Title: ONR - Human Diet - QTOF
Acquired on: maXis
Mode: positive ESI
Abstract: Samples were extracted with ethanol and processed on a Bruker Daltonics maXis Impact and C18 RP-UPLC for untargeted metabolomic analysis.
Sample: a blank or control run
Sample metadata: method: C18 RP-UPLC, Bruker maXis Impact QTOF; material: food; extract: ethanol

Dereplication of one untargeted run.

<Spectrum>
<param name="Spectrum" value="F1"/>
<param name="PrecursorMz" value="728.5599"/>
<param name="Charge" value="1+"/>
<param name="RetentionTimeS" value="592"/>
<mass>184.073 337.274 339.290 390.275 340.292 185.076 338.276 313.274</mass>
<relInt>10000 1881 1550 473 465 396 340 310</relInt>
<ann>"" "C21H37O3+" "C21H39O3+" "C20H41NO4P+" "" "" "" ""</ann>
</Spectrum>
Ion formula C41H79NO7P+; adduct and structure open. Confidence 0.98.

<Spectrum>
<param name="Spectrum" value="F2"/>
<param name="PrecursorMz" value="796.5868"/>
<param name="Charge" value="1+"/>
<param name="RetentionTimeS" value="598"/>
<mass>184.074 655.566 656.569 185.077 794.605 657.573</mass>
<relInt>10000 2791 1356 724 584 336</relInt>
<ann>"" "C43H75O4+" "" "" "" ""</ann>
</Spectrum>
Ion formula C45H83NO8P+; adduct and structure open. Likely class: Glycerophospholipids. Confidence 1.00.

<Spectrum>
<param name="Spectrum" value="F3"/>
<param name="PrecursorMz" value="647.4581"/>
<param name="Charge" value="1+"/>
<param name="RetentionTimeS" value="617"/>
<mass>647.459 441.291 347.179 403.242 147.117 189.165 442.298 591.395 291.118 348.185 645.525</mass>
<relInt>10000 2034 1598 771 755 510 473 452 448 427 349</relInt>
<ann>"precursor" "" "C27H23+" "C24H36O3P+" "C11H15+" "" "" "C38H56O3P+ (C4H8 lost)" "" "C20H29O3P+•" ""</ann>
</Spectrum>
C42H64O3P+; most likely C42H63O3P as [M+H]+. No structure assigned. Confidence 0.96.
Possible structures for C42H63O3P [M+H]+ (probability): Irgafos 168, CC(C)(C)c1ccc(OP(Oc2ccc(C(C)(C)C)cc2C(C)(C)C)Oc2ccc(C(C)(C)C)cc2C(C)(C)C)c(C(C)(C)C)c1 (47%) | tris(3,5-ditert-butylphenyl) phosphite, CC(C)(C)c1cc(OP(Oc2cc(C(C)(C)C)cc(C(C)(C)C)c2)Oc2cc(C(C)(C)C)cc(C(C)(C)C)c2)cc(C(C)(C)C)c1 (3%) | not listed (50%)

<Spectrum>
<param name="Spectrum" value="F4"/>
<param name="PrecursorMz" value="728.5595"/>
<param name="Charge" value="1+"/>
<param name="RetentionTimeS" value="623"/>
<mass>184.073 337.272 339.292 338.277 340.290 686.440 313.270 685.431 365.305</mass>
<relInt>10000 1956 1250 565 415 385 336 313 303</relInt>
<ann>"" "" "C24H37N+•" "" "" "" "" "" ""</ann>
</Spectrum>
Ion formula C41H79NO7P+; adduct and structure open. Likely class: Glycerophospholipids. Confidence 0.94.

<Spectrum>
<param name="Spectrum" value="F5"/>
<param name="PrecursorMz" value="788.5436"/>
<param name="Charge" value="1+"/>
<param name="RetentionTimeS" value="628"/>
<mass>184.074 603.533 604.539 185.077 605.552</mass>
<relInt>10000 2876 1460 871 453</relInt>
<ann>"" "C39H71O4+" "" "" "C39H73O4+"</ann>
</Spectrum>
C42H79NO10P+; most likely C42H78NO10P as [M+H]+. No structure assigned. Likely class: Glycerophospholipids. Confidence 0.99.

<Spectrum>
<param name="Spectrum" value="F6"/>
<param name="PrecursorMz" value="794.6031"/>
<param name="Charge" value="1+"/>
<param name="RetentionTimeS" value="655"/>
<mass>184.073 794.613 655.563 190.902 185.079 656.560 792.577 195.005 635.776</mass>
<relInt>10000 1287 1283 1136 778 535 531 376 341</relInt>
<ann>"" "precursor" "" "" "" "C42H74NO4+" "" "" ""</ann>
</Spectrum>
Lipid: PC O-38:5 (C46H84NO7P, [M+H]+). Sum composition; the individual chains are not resolved.

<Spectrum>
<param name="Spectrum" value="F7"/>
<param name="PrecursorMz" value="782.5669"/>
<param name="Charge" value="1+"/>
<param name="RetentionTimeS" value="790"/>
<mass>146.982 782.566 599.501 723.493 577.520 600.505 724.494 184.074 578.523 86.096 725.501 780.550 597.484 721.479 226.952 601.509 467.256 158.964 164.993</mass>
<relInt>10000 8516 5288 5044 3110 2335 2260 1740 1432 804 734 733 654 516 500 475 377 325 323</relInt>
<ann>"C2H5NaO4P+" "precursor" "C37H68NaO4+" "C39H73NaO8P+ (C3H9N lost)" "C37H69O4+" "" "" "" "" "C5H12N+" "" "" "" "" "" "" "" "" ""</ann>
</Spectrum>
C42H82NNaO8P+; most likely C42H82NO8P as [M+Na]+. No structure assigned. Confidence 0.95.
